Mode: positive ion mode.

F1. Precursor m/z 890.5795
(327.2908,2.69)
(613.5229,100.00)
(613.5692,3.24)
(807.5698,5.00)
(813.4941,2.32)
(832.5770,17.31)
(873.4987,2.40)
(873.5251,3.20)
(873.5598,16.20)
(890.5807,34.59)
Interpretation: The ion is C46H85NO13P+. Class: Glycerophospholipids. Retention 347 s.
Annotated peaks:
- m/z 613.5229 C43H67NO+•
- m/z 890.5807 precursor

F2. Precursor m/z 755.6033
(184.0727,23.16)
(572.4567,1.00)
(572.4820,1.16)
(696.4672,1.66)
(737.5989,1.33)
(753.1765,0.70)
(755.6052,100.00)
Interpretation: [M+H]+ of SM 38:3;O2, C43H83N2O6P (rule-based lipid annotation). Only the total of carbons and double bonds is known. Retention 364 s.
Annotated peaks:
- m/z 184.0727 C5H15NO4P+
- m/z 572.4820 C33H67NO4P+
- m/z 737.5989 C43H82N2O5P+ (H2O lost)
- m/z 755.6052 precursor

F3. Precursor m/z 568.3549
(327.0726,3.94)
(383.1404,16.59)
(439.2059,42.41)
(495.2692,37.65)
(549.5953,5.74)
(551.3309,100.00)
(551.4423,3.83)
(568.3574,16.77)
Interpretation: The ion is C34H51NO4P+. This ion alone may not settle the call. Retention 341 s.
Annotated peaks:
- m/z 383.1404 C22H24O4P+
- m/z 551.3309 C34H48O4P+ (NH3 lost)
- m/z 568.3574 precursor

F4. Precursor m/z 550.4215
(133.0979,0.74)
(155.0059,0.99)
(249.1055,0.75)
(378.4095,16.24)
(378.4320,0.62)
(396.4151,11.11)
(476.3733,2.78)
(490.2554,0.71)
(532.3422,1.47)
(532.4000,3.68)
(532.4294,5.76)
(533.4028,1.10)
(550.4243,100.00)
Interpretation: No confident match or formula. Retention 335 s.

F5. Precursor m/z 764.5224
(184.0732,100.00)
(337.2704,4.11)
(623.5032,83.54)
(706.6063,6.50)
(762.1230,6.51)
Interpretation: The ion is C43H75NO8P+. Class: Glycerophospholipids. Retention 361 s.
Annotated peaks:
- m/z 184.0732 C5H15NO4P+
- m/z 623.5032 C41H67O4+

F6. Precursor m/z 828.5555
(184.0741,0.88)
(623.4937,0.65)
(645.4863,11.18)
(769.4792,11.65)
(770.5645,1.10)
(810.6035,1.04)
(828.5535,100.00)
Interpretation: Likely formula C46H80NO8P ([M+Na]+, ion C46H80NNaO8P+). Class: Glycerophospholipids. Retention 347 s.
Annotated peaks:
- m/z 769.4792 C43H71NaO8P+ (C3H9N lost)
- m/z 828.5535 precursor

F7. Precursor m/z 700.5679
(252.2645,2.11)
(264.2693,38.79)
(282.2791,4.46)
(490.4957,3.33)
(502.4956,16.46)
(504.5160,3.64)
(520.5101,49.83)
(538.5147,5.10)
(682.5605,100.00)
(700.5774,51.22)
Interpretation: Tentative: HexCer 18:1;O2/16:0 (C40H77NO8, [M+H]+). (hexosylceramide). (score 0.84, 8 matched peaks). Retention 371 s.
Annotated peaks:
- m/z 264.2693 C18H34N+
- m/z 282.2791 C18H36NO+
- m/z 502.4956 C34H64NO+
- m/z 520.5101 C34H66NO2+
- m/z 682.5605 C40H76NO7+ (H2O lost)
- m/z 700.5774 precursor

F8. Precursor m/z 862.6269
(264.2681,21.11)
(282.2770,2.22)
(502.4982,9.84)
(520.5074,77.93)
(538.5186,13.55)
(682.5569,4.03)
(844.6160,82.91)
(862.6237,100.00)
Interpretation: [M+H]+ of Hex2Cer 18:1;O2/16:0, C46H87NO13; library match, given at the level the spectrum supports. (dihexosylceramide). Retention 355 s.
Annotated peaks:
- m/z 264.2681 C18H34N+
- m/z 520.5074 C34H66NO2+
- m/z 538.5186 C34H68NO3+
- m/z 844.6160 C46H86NO12+ (H2O lost)
- m/z 862.6237 precursor

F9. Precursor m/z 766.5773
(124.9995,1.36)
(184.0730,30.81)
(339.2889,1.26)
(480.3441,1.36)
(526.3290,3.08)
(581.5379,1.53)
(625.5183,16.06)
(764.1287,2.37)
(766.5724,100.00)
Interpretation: Lipid: PC O-36:5 (C44H80NO7P, [M+H]+). Sum composition; the individual chains are not resolved. Retention 387 s.
Annotated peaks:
- m/z 124.9995 C2H6O4P+
- m/z 184.0730 C5H15NO4P+
- m/z 339.2889 C21H39O3+
- m/z 480.3441 C24H51NO6P+
- m/z 526.3290 C28H49NO6P+
- m/z 766.5724 precursor

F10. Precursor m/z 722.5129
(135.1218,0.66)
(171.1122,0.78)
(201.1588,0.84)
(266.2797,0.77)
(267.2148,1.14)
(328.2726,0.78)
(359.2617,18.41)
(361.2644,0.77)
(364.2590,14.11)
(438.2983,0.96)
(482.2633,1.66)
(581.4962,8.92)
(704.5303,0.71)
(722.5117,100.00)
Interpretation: Likely formula C41H72NO7P ([M+H]+, ion C41H73NO7P+). Class: Glycerophospholipids. Retention 379 s.
Annotated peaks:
- m/z 359.2617 C26H33N+•
- m/z 364.2590 C18H39NO4P+
- m/z 438.2983 C21H45NO6P+
- m/z 722.5117 precursor

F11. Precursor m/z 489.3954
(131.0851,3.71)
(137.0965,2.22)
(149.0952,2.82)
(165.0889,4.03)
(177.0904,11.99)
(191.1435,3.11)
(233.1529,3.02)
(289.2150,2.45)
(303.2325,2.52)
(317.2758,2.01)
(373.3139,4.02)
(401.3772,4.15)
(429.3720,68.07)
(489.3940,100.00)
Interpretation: The ion is C31H53O4+. Retention 343 s.
Annotated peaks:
- m/z 131.0851 C10H11+
- m/z 149.0952 C10H13O+
- m/z 177.0904 C11H13O2+
- m/z 191.1435 C13H19O+
- m/z 233.1529 C15H21O2+
- m/z 401.3772 C28H49O+ (C3H4O3 lost)
- m/z 429.3720 C29H49O2+ (C2H4O2 lost)
- m/z 489.3940 precursor

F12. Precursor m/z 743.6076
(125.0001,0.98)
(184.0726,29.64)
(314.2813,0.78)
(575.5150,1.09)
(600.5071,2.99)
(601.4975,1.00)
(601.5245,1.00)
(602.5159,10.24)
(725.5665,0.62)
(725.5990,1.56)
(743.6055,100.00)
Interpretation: Lipid: SM 37:2;O2 (C42H83N2O6P, [M+H]+). Retention 381 s.
Annotated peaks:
- m/z 184.0726 C5H15NO4P+
- m/z 725.5990 C42H82N2O5P+ (H2O lost)
- m/z 743.6055 precursor

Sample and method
Method: positive mode QTOF lipidomics
Run type: pooled QC
Title: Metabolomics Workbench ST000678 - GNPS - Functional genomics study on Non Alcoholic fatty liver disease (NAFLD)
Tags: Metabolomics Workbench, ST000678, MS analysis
